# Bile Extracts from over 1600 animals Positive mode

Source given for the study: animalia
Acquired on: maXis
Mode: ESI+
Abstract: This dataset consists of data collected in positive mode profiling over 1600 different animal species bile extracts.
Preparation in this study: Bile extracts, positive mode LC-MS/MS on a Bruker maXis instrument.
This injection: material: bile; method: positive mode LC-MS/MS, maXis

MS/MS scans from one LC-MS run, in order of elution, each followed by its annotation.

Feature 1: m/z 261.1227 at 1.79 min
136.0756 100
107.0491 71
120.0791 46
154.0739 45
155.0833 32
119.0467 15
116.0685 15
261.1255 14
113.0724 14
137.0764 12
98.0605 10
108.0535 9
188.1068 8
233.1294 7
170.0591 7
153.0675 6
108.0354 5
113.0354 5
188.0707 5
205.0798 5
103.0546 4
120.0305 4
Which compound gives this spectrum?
Formula C14H16N2O3, ion [M+H]+. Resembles cyclo(tyrosyl-prolyl) (O=C1C(Cc2ccc(O)cc2)N=C(O)C2CCCN12) but not peak for peak; possibly an isomer.
Annotated peaks: m/z 98.0605 C5H8NO+; m/z 107.0491 C7H7O+; m/z 136.0756 C8H10NO+; m/z 188.1068 C12H14NO+; m/z 233.1294 C13H17N2O2+; m/z 261.1255 C14H17N2O3+ precursor

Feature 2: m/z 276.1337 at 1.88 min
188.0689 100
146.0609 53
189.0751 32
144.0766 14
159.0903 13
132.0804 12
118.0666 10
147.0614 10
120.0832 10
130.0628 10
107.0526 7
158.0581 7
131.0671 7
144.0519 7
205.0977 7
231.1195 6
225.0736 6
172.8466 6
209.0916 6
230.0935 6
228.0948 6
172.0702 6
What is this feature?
Ion C14H18N3O3+, likely [M+H]+ of C14H17N3O3; structure open.
Candidates for C14H17N3O3 [M+H]+, with the chance of each: Alanyl-tryptophan, CC(N)C(=O)NC(Cc1c[nH]c2ccccc12)C(=O)O (0.52); something else (0.48)
Annotated peaks: m/z 132.0804 C9H10N+; m/z 144.0766 C5H10N3O2+; m/z 146.0609 C9H8NO+; m/z 158.0581 C10H8NO+; m/z 159.0903 C10H11N2+; m/z 172.0702 C6H10N3O3+; m/z 188.0689 C11H10NO2+; m/z 205.0977 C11H13N2O2+; m/z 209.0916 C10H13N2O3+

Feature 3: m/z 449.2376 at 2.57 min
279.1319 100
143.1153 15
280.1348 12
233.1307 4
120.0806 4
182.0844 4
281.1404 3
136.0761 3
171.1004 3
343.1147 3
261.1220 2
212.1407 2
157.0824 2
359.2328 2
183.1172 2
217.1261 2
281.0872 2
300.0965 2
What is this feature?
Ion C22H33N4O6+, likely [M+H]+ of C22H32N4O6; structure open.
Candidates for C22H32N4O6 [M+H]+, with the chance of each: CCC(C)C(NC(=O)CN)C(=O)N1CCCC1C(=O)NC(Cc1ccc(O)cc1)C(=O)O (in silico) (0.17); CC(N)C(=O)NC(C(=O)N1CCCC1C(=O)NC(Cc1ccc(O)cc1)C(=O)O)C(C)C (in silico) (0.03); CC(C)CC(NC(=O)CN)C(=O)N1CCCC1C(=O)NC(Cc1ccc(O)cc1)C(=O)O (in silico) (0.03); something else (0.77)
Annotated peaks: m/z 233.1307 C18H17+; m/z 279.1319 C14H19N2O4+

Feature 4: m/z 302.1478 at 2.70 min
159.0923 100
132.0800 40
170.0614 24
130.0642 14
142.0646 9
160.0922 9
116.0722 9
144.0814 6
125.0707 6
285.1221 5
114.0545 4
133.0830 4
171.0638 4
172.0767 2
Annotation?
[M+H]+ of C16H19N3O3. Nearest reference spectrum trp-pro, NC(Cc1c[nH]c2ccccc12)C(=O)N1CCCC1C(=O)O; the fit is partial, so an isomer is as likely.
Annotated peaks: m/z 132.0800 C9H10N+; m/z 144.0814 C10H10N+; m/z 159.0923 C10H11N2+; m/z 285.1221 C16H17N2O3+

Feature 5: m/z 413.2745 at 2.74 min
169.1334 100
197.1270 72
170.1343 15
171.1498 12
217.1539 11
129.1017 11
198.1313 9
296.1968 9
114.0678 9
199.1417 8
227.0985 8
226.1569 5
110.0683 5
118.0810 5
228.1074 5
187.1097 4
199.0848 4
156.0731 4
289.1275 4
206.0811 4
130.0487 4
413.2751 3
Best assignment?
Ion C20H37N4O5+, likely [M+H]+ of C20H36N4O5; structure open.
Candidates for C20H36N4O5 [M+H]+, with the chance of each: CC(C)C(NC(=O)C(NC(=O)C(NC(=O)C1CCCN1)C(C)C)C(C)C)C(=O)O (in silico) (0.19); something else (0.81)
Annotated peaks: m/z 129.1017 C6H13N2O+; m/z 169.1334 C9H17N2O+; m/z 171.1498 C9H19N2O+; m/z 197.1270 C10H17N2O2+; m/z 199.1417 C10H19N2O2+; m/z 217.1539 C10H21N2O3+; m/z 226.1569 C16H20N+; m/z 296.1968 C15H26N3O3+; m/z 413.2751 C20H37N4O5+ precursor

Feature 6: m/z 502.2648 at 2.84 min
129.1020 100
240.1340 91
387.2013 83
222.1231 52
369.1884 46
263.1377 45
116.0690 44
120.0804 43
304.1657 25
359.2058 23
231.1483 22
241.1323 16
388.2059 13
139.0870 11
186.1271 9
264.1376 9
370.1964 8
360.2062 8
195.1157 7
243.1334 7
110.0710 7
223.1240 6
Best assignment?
Ion C25H36N5O6+, likely [M+H]+ of C25H35N5O6; structure open.
Candidates for C25H35N5O6 [M+H]+, with the chance of each: NCCCCC(NC(=O)C1CCC(=O)N1)C(=O)NC(Cc1ccccc1)C(=O)N1CCCC1C(=O)O (in silico) (0.20); something else (0.80)
Annotated peaks: m/z 110.0710 C5H8N3+; m/z 120.0804 C8H10N+; m/z 129.1020 C6H13N2O+; m/z 139.0870 C7H11N2O+; m/z 186.1271 C13H16N+; m/z 195.1157 C15H15+; m/z 222.1231 C11H16N3O2+; m/z 231.1483 C14H19N2O+; m/z 240.1340 C11H18N3O3+; m/z 241.1323 C15H17N2O+; m/z 243.1334 C11H19N2O4+; m/z 263.1377 C14H19N2O3+; m/z 264.1376 C18H18NO+; m/z 359.2058 C19H27N4O3+; m/z 387.2013 C20H27N4O4+

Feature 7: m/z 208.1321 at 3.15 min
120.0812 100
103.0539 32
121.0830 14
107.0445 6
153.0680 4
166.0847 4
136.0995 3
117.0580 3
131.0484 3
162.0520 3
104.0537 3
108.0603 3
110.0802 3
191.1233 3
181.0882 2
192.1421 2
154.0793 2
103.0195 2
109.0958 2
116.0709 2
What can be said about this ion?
Composition C12H18NO2+; not identified further.
Annotated peaks: m/z 103.0539 C8H7+; m/z 120.0812 C8H10N+

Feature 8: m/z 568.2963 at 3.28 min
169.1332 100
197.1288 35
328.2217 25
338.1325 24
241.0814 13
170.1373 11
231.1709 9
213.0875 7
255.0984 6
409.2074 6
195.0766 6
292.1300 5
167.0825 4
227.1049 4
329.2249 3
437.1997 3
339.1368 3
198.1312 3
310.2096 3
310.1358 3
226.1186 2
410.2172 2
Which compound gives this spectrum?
Ion C26H42N5O9+, likely [M+H]+ of C26H41N5O9; structure open.
Candidates for C26H41N5O9 [M+H]+, with the chance of each: CC(C)CC(NC(=O)C(NC(=O)C1CCCN1C(=O)C(CCC(=O)O)NC(=O)C1CCC(=O)N1)C(C)C)C(=O)O (in silico) (0.08); CCC(C)C(NC(=O)C(NC(=O)C1CCCN1C(=O)C(CCC(=O)O)NC(=O)C1CCC(=O)N1)C(C)C)C(=O)O (in silico) (0.03); something else (0.89)
Annotated peaks: m/z 169.1332 C9H17N2O+; m/z 195.0766 C9H11N2O3+; m/z 197.1288 C10H17N2O2+; m/z 213.0875 C9H13N2O4+; m/z 231.1709 C11H23N2O3+; m/z 241.0814 C10H13N2O5+; m/z 328.2217 C16H30N3O4+

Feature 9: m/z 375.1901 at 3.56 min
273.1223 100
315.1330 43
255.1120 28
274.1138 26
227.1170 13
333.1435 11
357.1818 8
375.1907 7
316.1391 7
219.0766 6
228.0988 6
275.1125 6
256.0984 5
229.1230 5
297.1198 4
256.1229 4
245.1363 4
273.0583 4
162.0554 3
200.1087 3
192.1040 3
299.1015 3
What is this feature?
Composition C20H27N2O5+; not identified further.
Annotated peaks: m/z 219.0766 C11H11N2O3+; m/z 227.1170 C14H15N2O+; m/z 229.1230 C15H17O2+; m/z 255.1120 C15H15N2O2+; m/z 273.1223 C15H17N2O3+; m/z 297.1198 C17H17N2O3+; m/z 315.1330 C17H19N2O4+; m/z 333.1435 C17H21N2O5+; m/z 357.1818 C20H25N2O4+; m/z 375.1907 C20H27N2O5+ precursor

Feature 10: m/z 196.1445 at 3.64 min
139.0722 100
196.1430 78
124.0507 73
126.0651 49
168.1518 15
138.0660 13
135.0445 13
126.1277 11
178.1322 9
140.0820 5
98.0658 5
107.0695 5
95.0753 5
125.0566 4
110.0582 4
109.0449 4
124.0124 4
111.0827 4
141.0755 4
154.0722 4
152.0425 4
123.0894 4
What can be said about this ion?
Ion C10H18N3O+, likely [M+H]+ of C10H17N3O; structure open.
Candidates for C10H17N3O [M+H]+, with the chance of each: CCCCCC=C1C(=O)NC(=N)N1C (in silico) (0.15); 4-[[methyl(pentyl)amino]methylidene]-1H-imidazol-5-one, CCCCCN(C)C=C1N=CNC1=O (0.06); 2-amino-4-methyl-5-(3-methylbutyl)-1H-pyrimidin-6-one, Cc1nc(N)[nH]c(=O)c1CCC(C)C (0.04); something else (0.75)
Annotated peaks: m/z 110.0582 C6H8NO+; m/z 124.0507 C5H6N3O+; m/z 126.0651 C5H8N3O+; m/z 126.1277 C8H16N+; m/z 138.0660 C6H8N3O+; m/z 140.0820 C6H10N3O+; m/z 178.1322 C10H16N3+; m/z 196.1430 C10H18N3O+ precursor

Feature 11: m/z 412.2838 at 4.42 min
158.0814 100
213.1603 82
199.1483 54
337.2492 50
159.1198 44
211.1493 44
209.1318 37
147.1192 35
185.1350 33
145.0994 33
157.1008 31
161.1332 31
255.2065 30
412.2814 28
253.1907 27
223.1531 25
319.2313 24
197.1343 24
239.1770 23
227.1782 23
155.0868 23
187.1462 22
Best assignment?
Composition C26H38NO3+; not identified further. May be an in-source fragment.
Annotated peaks: m/z 145.0994 C11H13+; m/z 157.1008 C12H13+; m/z 158.0814 C7H12NO3+; m/z 161.1332 C12H17+; m/z 187.1462 C14H19+; m/z 199.1483 C15H19+; m/z 209.1318 C16H17+; m/z 211.1493 C16H19+; m/z 227.1782 C17H23+; m/z 239.1770 C18H23+; m/z 337.2492 C24H33O+; m/z 412.2814 C26H38NO3+ precursor

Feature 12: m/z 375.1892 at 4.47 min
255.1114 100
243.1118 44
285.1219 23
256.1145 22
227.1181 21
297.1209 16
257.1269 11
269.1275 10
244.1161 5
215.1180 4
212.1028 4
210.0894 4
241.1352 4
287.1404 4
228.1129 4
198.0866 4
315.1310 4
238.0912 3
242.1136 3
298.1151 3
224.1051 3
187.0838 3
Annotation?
Ion C20H27N2O5+, likely [M+H]+ of C20H26N2O5; structure open.
Annotated peaks: m/z 210.0894 C14H12NO+; m/z 215.1180 C13H15N2O+; m/z 227.1181 C14H15N2O+; m/z 243.1118 C14H15N2O2+; m/z 255.1114 C15H15N2O2+; m/z 257.1269 C15H17N2O2+; m/z 269.1275 C16H17N2O2+; m/z 285.1219 C16H17N2O3+; m/z 287.1404 C16H19N2O3+; m/z 297.1209 C17H17N2O3+

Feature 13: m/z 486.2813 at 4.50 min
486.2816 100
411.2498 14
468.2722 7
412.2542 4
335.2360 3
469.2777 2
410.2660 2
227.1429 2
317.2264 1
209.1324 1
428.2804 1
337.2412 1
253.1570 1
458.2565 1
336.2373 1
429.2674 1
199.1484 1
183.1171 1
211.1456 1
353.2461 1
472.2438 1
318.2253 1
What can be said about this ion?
Ion C26H41NNaO6+, likely [M+Na]+ of C26H41NO6; structure open.
Candidates for C26H41NO6 [M+Na]+, with the chance of each: 7-oxo-glycodeoxycholate, CC(CCC(=O)NCC(=O)O)C1CCC2C3C(=O)CC4CC(O)CCC4(C)C3CC(O)C12C (0.48); something else (0.52)
Annotated peaks: m/z 183.1171 C14H15+; m/z 199.1484 C15H19+; m/z 209.1324 C16H17+; m/z 227.1429 C16H19O+; m/z 317.2264 C24H29+; m/z 318.2253 C16H32NO5+; m/z 411.2498 C24H36NaO4+; m/z 428.2804 C26H38NO4+; m/z 468.2722 C26H39NNaO5+; m/z 486.2816 C26H41NNaO6+ precursor

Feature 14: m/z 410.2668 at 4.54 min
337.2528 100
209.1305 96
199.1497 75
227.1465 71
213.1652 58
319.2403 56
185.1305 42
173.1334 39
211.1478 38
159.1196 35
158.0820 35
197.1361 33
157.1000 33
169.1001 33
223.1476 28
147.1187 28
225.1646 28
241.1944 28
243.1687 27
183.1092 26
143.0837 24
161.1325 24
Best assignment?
Composition C26H36NO3+; not identified further. May be an in-source fragment.
Annotated peaks: m/z 143.0837 C11H11+; m/z 157.1000 C12H13+; m/z 158.0820 C7H12NO3+; m/z 161.1325 C12H17+; m/z 169.1001 C13H13+; m/z 173.1334 C13H17+; m/z 185.1305 C14H17+; m/z 209.1305 C16H17+; m/z 211.1478 C16H19+; m/z 223.1476 C17H19+; m/z 225.1646 C17H21+; m/z 241.1944 C18H25+; m/z 319.2403 C24H31+; m/z 337.2528 C24H33O+

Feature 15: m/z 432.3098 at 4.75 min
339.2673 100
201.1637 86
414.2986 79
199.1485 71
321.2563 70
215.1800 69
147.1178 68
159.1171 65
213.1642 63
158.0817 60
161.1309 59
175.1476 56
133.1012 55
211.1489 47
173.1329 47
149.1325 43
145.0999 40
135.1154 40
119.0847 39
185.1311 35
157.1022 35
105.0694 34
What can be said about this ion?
Composition C26H42NO4+; not identified further. Class: Steroids and steroid derivatives. May be an in-source fragment.
Annotated peaks: m/z 105.0694 C8H9+; m/z 119.0847 C9H11+; m/z 133.1012 C10H13+; m/z 135.1154 C10H15+; m/z 145.0999 C11H13+; m/z 147.1178 C11H15+; m/z 149.1325 C11H17+; m/z 157.1022 C12H13+; m/z 158.0817 C7H12NO3+; m/z 159.1171 C12H15+; m/z 161.1309 C12H17+; m/z 173.1329 C13H17+; m/z 175.1476 C13H19+; m/z 185.1311 C14H17+; m/z 199.1485 C15H19+; m/z 201.1637 C15H21+; m/z 211.1489 C16H19+; m/z 213.1642 C16H21+; m/z 215.1800 C16H23+; m/z 321.2563 C24H33+; m/z 339.2673 C24H35O+; m/z 414.2986 C26H40NO3+

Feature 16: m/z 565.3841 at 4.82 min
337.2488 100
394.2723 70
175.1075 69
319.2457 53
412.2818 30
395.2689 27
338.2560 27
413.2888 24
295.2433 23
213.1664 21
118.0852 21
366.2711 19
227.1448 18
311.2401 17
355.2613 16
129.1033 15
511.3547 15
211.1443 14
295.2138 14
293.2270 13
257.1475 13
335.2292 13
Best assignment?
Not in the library, but it fragments like a known compound (CC(CCC(=O)NCC(=O)NCC(=O)O)C1CCC2C3C(O)CC4CC(O)CCC4(C)C3CC(O)C12C) offset by +42.0470 = +C3H6. So [M+H]+ of C31H52N2O7. The link is tentative.
Annotated peaks: m/z 175.1075 C7H15N2O3+; m/z 211.1443 C11H19N2O2+; m/z 257.1475 C12H21N2O4+; m/z 293.2270 C22H29+; m/z 295.2433 C22H31+; m/z 319.2457 C17H35O5+; m/z 337.2488 C19H33N2O3+; m/z 413.2888 C23H41O6+; m/z 511.3547 C31H47N2O4+

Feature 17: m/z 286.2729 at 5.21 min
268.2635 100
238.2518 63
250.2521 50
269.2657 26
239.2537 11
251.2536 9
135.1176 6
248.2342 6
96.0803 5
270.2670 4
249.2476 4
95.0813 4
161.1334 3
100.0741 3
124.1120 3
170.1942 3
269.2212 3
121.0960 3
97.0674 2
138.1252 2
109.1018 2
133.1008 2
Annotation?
Ion C17H36NO2+, likely [M+H]+ of C17H35NO2; structure open.
Annotated peaks: m/z 96.0803 C6H10N+; m/z 135.1176 C10H15+; m/z 238.2518 C16H32N+; m/z 250.2521 C17H32N+; m/z 268.2635 C17H34NO+

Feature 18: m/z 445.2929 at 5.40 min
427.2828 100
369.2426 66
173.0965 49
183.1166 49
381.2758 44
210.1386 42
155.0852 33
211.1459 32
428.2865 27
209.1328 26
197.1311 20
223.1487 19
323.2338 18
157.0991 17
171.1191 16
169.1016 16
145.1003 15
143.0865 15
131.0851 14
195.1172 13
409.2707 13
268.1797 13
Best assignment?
Composition C27H41O5+; not identified further.
Annotated peaks: m/z 131.0851 C10H11+; m/z 143.0865 C11H11+; m/z 145.1003 C11H13+; m/z 155.0852 C12H11+; m/z 157.0991 C12H13+; m/z 169.1016 C13H13+; m/z 173.0965 C12H13O+; m/z 183.1166 C14H15+; m/z 195.1172 C15H15+; m/z 197.1311 C15H17+; m/z 209.1328 C16H17+; m/z 211.1459 C16H19+; m/z 223.1487 C17H19+; m/z 323.2338 C23H31O+; m/z 369.2426 C24H33O3+; m/z 381.2758 C26H37O2+; m/z 409.2707 C27H37O3+; m/z 427.2828 C27H39O4+

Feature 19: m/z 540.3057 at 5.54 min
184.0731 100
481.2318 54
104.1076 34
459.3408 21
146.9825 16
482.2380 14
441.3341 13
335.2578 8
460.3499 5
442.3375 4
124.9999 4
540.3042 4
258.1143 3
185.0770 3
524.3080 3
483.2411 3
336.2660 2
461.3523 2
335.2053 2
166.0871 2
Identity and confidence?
Composition C26H48NNaO7P+; not identified further.
Annotated peaks: m/z 104.1076 C5H14NO+; m/z 335.2578 C21H35O3+; m/z 481.2318 C23H39NaO7P+; m/z 540.3042 C26H48NNaO7P+ precursor

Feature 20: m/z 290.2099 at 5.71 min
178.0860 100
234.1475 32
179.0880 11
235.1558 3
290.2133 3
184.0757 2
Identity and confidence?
Composition C18H28NO2+; not identified further.
Annotated peaks: m/z 178.0860 C10H12NO2+; m/z 234.1475 C14H20NO2+; m/z 290.2133 C18H28NO2+ precursor

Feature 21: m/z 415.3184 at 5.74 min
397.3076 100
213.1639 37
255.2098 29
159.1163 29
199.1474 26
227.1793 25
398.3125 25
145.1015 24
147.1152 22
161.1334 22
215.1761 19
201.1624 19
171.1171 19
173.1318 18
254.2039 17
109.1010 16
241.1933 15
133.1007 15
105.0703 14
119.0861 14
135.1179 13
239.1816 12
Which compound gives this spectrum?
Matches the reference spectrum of trihydroxycholestanoic acid. Formula C27H46O5, ion [M+H-2H2O]+, structure CC(CCCC(C)C1CCC2C3C(O)CC4CC(O)CCC4(C)C3CC(O)C12C)C(=O)O.
Annotated peaks: m/z 105.0703 C8H9+; m/z 109.1010 C8H13+; m/z 119.0861 C9H11+; m/z 133.1007 C10H13+; m/z 135.1179 C10H15+; m/z 145.1015 C11H13+; m/z 147.1152 C11H15+; m/z 159.1163 C12H15+; m/z 161.1334 C12H17+; m/z 171.1171 C13H15+; m/z 173.1318 C13H17+; m/z 199.1474 C15H19+; m/z 201.1624 C15H21+; m/z 213.1639 C16H21+; m/z 227.1793 C17H23+; m/z 241.1933 C18H25+; m/z 255.2098 C19H27+; m/z 397.3076 C27H41O2+

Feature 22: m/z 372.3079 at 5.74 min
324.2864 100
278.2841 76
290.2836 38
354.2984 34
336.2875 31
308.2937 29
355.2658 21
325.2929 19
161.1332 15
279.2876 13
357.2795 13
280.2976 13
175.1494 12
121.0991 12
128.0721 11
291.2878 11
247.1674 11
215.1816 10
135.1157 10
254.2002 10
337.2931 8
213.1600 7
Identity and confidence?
Composition C21H42NO4+; not identified further.
Annotated peaks: m/z 135.1157 C10H15+; m/z 161.1332 C12H17+; m/z 278.2841 C19H36N+; m/z 280.2976 C19H38N+; m/z 290.2836 C20H36N+; m/z 308.2937 C20H38NO+; m/z 324.2864 C20H38NO2+; m/z 336.2875 C21H38NO2+; m/z 354.2984 C21H40NO3+

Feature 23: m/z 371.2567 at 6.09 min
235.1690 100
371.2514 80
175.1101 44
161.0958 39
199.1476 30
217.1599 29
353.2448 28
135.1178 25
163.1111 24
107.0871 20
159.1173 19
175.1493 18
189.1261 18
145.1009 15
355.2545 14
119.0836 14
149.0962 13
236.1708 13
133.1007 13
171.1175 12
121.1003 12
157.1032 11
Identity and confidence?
Level 2: C24H34O3 | [M+H]+ | CC(CCC(=O)O)C1CCC2C3=CC=C4CC(=O)CCC4(C)C3CCC21C No standard was run, so an isomer is possible.
Annotated peaks: m/z 119.0836 C9H11+; m/z 121.1003 C9H13+; m/z 133.1007 C10H13+; m/z 135.1178 C10H15+; m/z 145.1009 C11H13+; m/z 149.0962 C10H13O+; m/z 159.1173 C12H15+; m/z 161.0958 C11H13O+; m/z 163.1111 C11H15O+; m/z 171.1175 C13H15+; m/z 175.1101 C12H15O+; m/z 189.1261 C13H17O+; m/z 199.1476 C15H19+; m/z 217.1599 C15H21O+; m/z 235.1690 C15H23O2+; m/z 353.2448 C24H33O2+

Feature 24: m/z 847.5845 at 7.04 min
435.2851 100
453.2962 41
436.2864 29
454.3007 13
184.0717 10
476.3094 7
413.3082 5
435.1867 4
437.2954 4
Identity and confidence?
Composition C54H80NaO6+; not identified further.

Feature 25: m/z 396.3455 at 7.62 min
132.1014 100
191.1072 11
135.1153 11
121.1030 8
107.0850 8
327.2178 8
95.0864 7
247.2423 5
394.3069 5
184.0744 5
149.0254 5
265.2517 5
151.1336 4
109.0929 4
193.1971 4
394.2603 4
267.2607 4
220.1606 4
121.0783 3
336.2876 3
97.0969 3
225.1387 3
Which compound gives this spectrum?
Ion C24H46NO3+, likely [M+H]+ of C24H45NO3; structure open. Class: Carboxylic acids and derivatives.
Annotated peaks: m/z 95.0864 C7H11+; m/z 107.0850 C8H11+; m/z 132.1014 C6H14NO2+; m/z 135.1153 C10H15+; m/z 191.1072 C12H15O2+; m/z 247.2423 C18H31+; m/z 265.2517 C18H33O+
